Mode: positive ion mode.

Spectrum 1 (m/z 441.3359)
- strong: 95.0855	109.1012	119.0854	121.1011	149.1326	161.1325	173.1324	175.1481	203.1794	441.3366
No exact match. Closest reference: Asiatic Acid, CC1CCC2(C(=O)O)CCC3(C)C(=CCC4C5(C)CC(O)C(O)C(C)(CO)C5CCC43C)C2C1C ([M+H-H2O]+ 471.3469), shifted by -30.0106 (-CH2O). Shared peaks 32, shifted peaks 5. That gives C29H45O3+. Treat the relationship as a lead only. RT 5.4 min.
Peak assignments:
- m/z 95.0855 C7H11+
- m/z 109.1012 C8H13+
- m/z 119.0854 C9H11+
- m/z 121.1011 C9H13+
- m/z 149.1326 C11H17+
- m/z 161.1325 C12H17+
- m/z 173.1324 C13H17+
- m/z 175.1481 C13H19+
- m/z 203.1794 C15H23+
- m/z 441.3366 precursor

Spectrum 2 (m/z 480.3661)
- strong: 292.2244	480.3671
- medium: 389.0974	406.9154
Ion formula C26H51NNaO5+; adduct and structure open. Estimated probability 0.92. RT 7.4 min.
Peak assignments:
- m/z 292.2244 C16H31NNaO2+
- m/z 480.3671 precursor

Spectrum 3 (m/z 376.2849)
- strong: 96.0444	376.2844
Ion formula C23H38NO3+; adduct and structure open. Estimated probability 0.92. RT 6.0 min.
Ranked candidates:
- Pregnenolone acetate, CC(=O)OC1CCC2(C)C(=CCC3C2CCC2(C)C(C(C)=O)CCC32)C1 as [M+NH4]+ 0.27
- C=C1CC(CC2CCC(C3CCCCC3)CC2)N(C(=O)OC(C)(C)C)C1=O as [M+H]+ 0.03
- other 0.70
Peak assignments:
- m/z 96.0444 C5H6NO+
- m/z 376.2844 precursor

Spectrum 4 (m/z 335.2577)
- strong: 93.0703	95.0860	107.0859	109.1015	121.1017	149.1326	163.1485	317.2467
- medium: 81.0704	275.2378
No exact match. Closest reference: copalol, C=C1CCC2C(C)(C)CCCC2(C)C1CCC(C)=CCO ([M+H]+ 291.2682), shifted by +43.9898 (+CO2). 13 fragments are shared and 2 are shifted. That gives C21H34O3 ([M+H]+). The link is tentative. RT 5.3 min.
Peak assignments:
- m/z 81.0704 C6H9+
- m/z 93.0703 C7H9+
- m/z 95.0860 C7H11+
- m/z 107.0859 C8H11+
- m/z 109.1015 C8H13+
- m/z 121.1017 C9H13+
- m/z 149.1326 C11H17+
- m/z 163.1485 C12H19+
- m/z 317.2467 C21H33O2+ (loss of H2O)

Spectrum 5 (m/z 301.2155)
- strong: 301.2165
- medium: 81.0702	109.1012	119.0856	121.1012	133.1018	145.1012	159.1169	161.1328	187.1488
Ion formula C20H29O2+; adduct and structure open. Estimated probability 0.97. RT 5.2 min.
Peak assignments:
- m/z 81.0702 C6H9+
- m/z 109.1012 C8H13+
- m/z 119.0856 C9H11+
- m/z 121.1012 C9H13+
- m/z 133.1018 C10H13+
- m/z 145.1012 C11H13+
- m/z 159.1169 C12H15+
- m/z 161.1328 C12H17+
- m/z 187.1488 C14H19+
- m/z 301.2165 precursor

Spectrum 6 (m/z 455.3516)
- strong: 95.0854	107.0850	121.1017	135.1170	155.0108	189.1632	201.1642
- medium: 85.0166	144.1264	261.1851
Ion formula C30H47O3+; adduct and structure open. Estimated probability 0.96. RT 6.9 min.
Ranked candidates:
- Abruslactone A, CC12CC(OC1=O)C1(C)CCC3(C)C(=CCC4C5(C)CCC(O)C(C)(C)C5CCC43C)C1C2 as [M+H]+ 0.08
- Echinocystic acid, CC1(C)CCC2(C(=O)O)C(O)CC3(C)C(=CCC4C5(C)CCC(O)C(C)(C)C5CCC43C)C2C1 as [M+H-H2O]+ 0.05
- Triptotriterpenic acid A, CC1(C(=O)O)CC(O)C2(C)CCC3(C)C(=CCC4C5(C)CCC(O)C(C)(C)C5CCC43C)C2C1 as [M+H-H2O]+ 0.04
- other 0.83
Peak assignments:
- m/z 95.0854 C7H11+
- m/z 107.0850 C8H11+
- m/z 121.1017 C9H13+
- m/z 135.1170 C10H15+
- m/z 189.1632 C14H21+
- m/z 201.1642 C15H21+
- m/z 261.1851 C17H25O2+

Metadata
Species: Rattus
Mass spectrometer: Q Exactive
Preparation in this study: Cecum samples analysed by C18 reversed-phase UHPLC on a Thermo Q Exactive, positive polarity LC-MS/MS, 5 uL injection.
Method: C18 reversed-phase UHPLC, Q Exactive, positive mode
Material: cecum
Project: SEED - Rat Cecum
Tags: SEED, CMI, rat, cecum
Repository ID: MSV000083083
